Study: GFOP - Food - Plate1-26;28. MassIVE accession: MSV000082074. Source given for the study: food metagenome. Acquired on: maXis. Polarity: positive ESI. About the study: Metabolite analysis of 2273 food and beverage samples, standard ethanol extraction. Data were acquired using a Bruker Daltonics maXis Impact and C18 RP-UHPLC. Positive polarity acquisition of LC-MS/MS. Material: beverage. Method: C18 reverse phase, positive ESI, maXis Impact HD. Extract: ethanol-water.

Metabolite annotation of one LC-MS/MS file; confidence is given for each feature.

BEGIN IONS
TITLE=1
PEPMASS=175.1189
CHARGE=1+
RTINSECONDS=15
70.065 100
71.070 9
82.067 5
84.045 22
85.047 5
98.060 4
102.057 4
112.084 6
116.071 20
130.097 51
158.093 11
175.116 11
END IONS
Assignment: [M+H]+ of C6H14N4O2. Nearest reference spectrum Arginine, NC(N)=NCCCC(N)C(=O)O; the fit is partial, so an isomer is as likely. Class: Carboxylic acids and derivatives.

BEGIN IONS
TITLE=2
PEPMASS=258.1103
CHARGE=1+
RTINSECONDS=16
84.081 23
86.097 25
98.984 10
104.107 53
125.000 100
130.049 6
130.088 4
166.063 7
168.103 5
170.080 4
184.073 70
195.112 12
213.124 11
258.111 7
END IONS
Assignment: C8H20NO6P, [M+H]+: Glycero-3-phosphocholine or an isomer (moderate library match). [O-]P(=O)(OCC[N+](C)(C)C)OCC(O)CO. Belongs to Lipids and lipid-like molecules / Glycerophospholipids.

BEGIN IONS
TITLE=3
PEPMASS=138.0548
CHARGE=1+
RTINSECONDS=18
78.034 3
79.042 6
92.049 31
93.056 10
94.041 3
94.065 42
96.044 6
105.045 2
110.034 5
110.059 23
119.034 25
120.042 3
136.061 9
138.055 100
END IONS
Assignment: Peaks explained: 110.059 C6H8NO+, 94.065 C6H8N+, 92.049 C6H6N+. Composition C7H8NO2+; not identified further. Likely class: Pyridines and derivatives.

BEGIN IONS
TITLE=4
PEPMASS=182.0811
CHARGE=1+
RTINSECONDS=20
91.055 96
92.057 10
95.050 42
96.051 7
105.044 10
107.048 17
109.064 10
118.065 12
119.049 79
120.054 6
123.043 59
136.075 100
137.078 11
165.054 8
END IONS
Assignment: Main product ions: 136.075 C8H10NO+, 123.043 C7H7O2+, 119.049 C8H7O+, 107.048 C7H7O+, 95.050 C6H7O+, 91.055 C7H7+. Level 2: Tyrosine | C9H11NO3 | [M+H]+ | NC(Cc1ccc(O)cc1)C(=O)O. (Organic acids and derivatives / Carboxylic acids and derivatives)

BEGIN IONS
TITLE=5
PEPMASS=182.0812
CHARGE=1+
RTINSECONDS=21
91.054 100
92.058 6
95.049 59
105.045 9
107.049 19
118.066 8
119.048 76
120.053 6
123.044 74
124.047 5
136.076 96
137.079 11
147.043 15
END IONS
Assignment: Fragment formulas: 136.076 C8H10NO+, 119.048 C8H7O+, 91.054 C7H7+. Tyrosine, C9H11NO3, [M+H]+, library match (level 2). SMILES NC(Cc1ccc(O)cc1)C(=O)O. Compound class: Carboxylic acids and derivatives.

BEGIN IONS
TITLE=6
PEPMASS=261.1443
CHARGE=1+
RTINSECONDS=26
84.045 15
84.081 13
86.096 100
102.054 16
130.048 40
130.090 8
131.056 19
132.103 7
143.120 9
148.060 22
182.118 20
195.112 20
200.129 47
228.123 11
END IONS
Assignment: Peaks explained: 200.129 C10H18NO3+, 182.118 C10H16NO2+, 148.060 C5H10NO4+, 86.096 C5H12N+. Likely formula C11H20N2O5 ([M+H]+, ion C11H21N2O5+). Likely class: Carboxylic acids and derivatives.

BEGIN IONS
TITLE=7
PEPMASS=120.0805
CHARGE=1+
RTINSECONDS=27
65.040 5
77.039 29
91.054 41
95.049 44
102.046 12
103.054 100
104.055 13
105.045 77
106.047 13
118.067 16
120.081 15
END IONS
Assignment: Composition C8H10N+; not identified further. May be an in-source fragment.

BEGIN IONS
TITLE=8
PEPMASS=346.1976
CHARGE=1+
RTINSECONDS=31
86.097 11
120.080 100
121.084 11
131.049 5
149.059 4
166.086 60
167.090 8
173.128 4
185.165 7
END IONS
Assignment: Fragment formulas: 185.165 C10H21N2O+, 173.128 C8H17N2O2+, 166.086 C9H12NO2+, 131.049 C9H7O+, 120.080 C8H10N+, 86.097 C5H12N+. Likely formula C15H27N3O6 ([M+H]+, ion C15H28N3O6+).
Structure candidates for C15H27N3O6 [M+H]+, most likely first: Val-Leu-Asp, CC(C)CC(NC(=O)C(N)C(C)C)C(=O)NC(CC(=O)O)C(=O)O (0.04); Leu-Val-Asp, CC(C)CC(N)C(=O)NC(C(=O)NC(CC(=O)O)C(=O)O)C(C)C (0.03); Leu-Asp-Val, CC(C)CC(N)C(=O)NC(CC(=O)O)C(=O)NC(C(=O)O)C(C)C (0.03); none of these (0.90)

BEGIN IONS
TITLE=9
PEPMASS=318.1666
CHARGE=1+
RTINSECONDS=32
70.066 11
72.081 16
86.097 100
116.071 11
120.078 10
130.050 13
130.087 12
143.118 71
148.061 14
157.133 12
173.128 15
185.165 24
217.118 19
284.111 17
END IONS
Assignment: Assigned ions: 217.118 C9H17N2O4+, 185.165 C10H21N2O+, 173.128 C8H17N2O2+, 143.118 C7H15N2O+, 86.097 C5H12N+, 72.081 C4H10N+. Likely formula C13H23N3O6 ([M+H]+, ion C13H24N3O6+).

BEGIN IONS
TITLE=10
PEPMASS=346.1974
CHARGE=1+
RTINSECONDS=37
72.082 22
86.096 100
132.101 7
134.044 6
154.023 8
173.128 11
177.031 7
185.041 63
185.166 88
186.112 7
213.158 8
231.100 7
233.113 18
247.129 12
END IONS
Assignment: Fragments: 247.129 C10H19N2O5+, 233.113 C9H17N2O5+, 185.166 C10H21N2O+, 86.096 C5H12N+. Likely formula C15H27N3O6 ([M+H]+, ion C15H28N3O6+). Likely class: Polypeptides.

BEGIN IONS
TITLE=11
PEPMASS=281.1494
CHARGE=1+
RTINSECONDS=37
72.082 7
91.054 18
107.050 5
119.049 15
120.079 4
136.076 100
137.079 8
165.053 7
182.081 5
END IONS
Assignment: Fragments: 182.081 C9H12NO3+, 136.076 C8H10NO+, 119.049 C8H7O+, 107.050 C7H7O+, 91.054 C7H7+. Likely formula C14H20N2O4 ([M+H]+, ion C14H21N2O4+). Likely class: Carboxylic acids and derivatives.
Structure candidates for C14H20N2O4 [M+H]+, most likely first: CCCC(N)C(=O)NC(Cc1ccc(O)cc1)C(=O)O (0.11); Tyrosyl-Valine, CC(C)C(NC(=O)C(N)Cc1ccc(O)cc1)C(=O)O (0.05); CCC(CN)C(=O)NC(Cc1ccc(O)cc1)C(=O)O (0.03); none of these (0.81)

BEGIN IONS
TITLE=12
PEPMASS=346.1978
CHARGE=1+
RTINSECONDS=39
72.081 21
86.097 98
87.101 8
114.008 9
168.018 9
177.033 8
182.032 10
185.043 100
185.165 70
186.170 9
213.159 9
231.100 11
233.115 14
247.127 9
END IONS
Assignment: Fragments: 185.165 C10H21N2O+, 86.097 C5H12N+. Likely formula C15H27N3O6 ([M+H]+, ion C15H28N3O6+). Likely class: Polypeptides.

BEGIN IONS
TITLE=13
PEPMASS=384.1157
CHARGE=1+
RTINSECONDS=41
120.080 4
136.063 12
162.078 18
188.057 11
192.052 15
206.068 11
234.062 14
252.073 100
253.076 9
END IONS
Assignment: Assigned ions: 252.073 C9H10N5O4+, 162.078 C7H8N5+. C14H17N5O8, seen as [M+H]+. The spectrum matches S-N6-succinyladenosine, O=C(O)CC(Nc1ncnc2c1ncn2C1OC(CO)C(O)C1O)C(=O)O (MSI level 2). (Purine nucleosides)

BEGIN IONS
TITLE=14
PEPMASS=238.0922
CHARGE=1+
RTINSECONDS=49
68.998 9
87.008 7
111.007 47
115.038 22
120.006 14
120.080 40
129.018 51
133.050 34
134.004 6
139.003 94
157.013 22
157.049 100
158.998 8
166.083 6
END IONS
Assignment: Peaks explained: 157.049 C7H9O4+, 157.013 C6H5O5+, 133.050 C5H9O4+, 129.018 C5H5O4+, 115.038 C5H7O3+, 87.008 C3H3O3+. Likely formula C8H12O7 ([M+NH4]+, ion C8H16NO7+). Likely class: Carboxylic acids and derivatives.
Structure candidates for C8H12O7 [M+NH4]+, most likely first: 2-(2-ethoxy-2-oxoethyl)-2-hydroxybutanedioic acid, CCOC(=O)CC(O)(CC(=O)O)C(=O)O (0.24); 3-ethoxycarbonyl-3-hydroxypentanedioic acid, CCOC(=O)C(O)(CC(=O)O)CC(=O)O (0.06); none of these (0.70)

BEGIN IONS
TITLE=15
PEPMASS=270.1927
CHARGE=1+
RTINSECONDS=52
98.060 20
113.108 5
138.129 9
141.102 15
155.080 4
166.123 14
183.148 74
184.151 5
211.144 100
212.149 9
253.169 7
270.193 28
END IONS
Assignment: Peaks explained: 211.144 C11H19N2O2+, 183.148 C10H19N2O+. Likely formula C12H23N5O2 ([M+H]+, ion C12H24N5O2+). Likely class: Carboxylic acids and derivatives.
Structure candidates for C12H23N5O2 [M+H]+, most likely first: cyclo(L-Leu-Arg), CC(C)CC1NC(=O)C(CCCNC(=N)N)NC1=O (0.44); CCC(C)C1NC(=O)C(CCCNC(=N)N)NC1=O (in silico) (0.07); none of these (0.49)

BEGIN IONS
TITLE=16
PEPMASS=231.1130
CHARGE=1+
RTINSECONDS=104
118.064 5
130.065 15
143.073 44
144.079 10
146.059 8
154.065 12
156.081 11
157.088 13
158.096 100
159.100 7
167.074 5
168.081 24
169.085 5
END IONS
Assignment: Main product ions: 168.081 C12H10N+, 158.096 C11H12N+. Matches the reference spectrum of Tetrahydroharman-3-carboxylic acid. Formula C13H14N2O2, ion [M+H]+, structure CC1NC(C(=O)O)Cc2c1[nH]c1ccccc21. (Alkaloids and derivatives > Harmala alkaloids)

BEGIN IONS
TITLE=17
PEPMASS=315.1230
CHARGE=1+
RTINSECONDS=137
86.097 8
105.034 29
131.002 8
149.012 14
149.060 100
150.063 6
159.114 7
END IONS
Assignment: Assigned ions: 149.060 C9H9O2+, 105.034 C7H5O+. Diethylene glycol dibenzoate, O=C(OCCOCCOC(=O)c1ccccc1)c1ccccc1 or a close isomer (C18H18O5, [M+H]+).
Structure candidates for C18H18O5 [M+H]+, most likely first: Diethylene glycol dibenzoate, O=C(OCCOCCOC(=O)c1ccccc1)c1ccccc1 (0.41); none of these (0.59)

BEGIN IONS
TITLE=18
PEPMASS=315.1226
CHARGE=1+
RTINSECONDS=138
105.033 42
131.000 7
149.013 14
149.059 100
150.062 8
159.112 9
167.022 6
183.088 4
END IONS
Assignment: Main product ions: 149.059 C9H9O2+, 105.033 C7H5O+. Diethylene glycol dibenzoate, O=C(OCCOCCOC(=O)c1ccccc1)c1ccccc1 or a close isomer (C18H18O5, [M+H]+).
Structure candidates for C18H18O5 [M+H]+, most likely first: Diethylene glycol dibenzoate, O=C(OCCOCCOC(=O)c1ccccc1)c1ccccc1 (0.41); none of these (0.59)

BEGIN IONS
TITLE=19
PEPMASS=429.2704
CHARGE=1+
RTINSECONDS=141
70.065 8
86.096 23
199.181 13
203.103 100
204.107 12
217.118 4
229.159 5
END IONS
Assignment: Likely formula C20H36N4O6 ([M+H]+, ion C20H37N4O6+). Likely class: Polypeptides.

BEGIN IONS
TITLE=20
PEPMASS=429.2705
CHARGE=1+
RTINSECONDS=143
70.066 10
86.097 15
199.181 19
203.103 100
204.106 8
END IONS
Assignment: Peaks explained: 203.103 C8H15N2O4+, 199.181 C11H23N2O+, 86.097 C5H12N+. Likely formula C20H36N4O6 ([M+H]+, ion C20H37N4O6+). Likely class: Polypeptides.
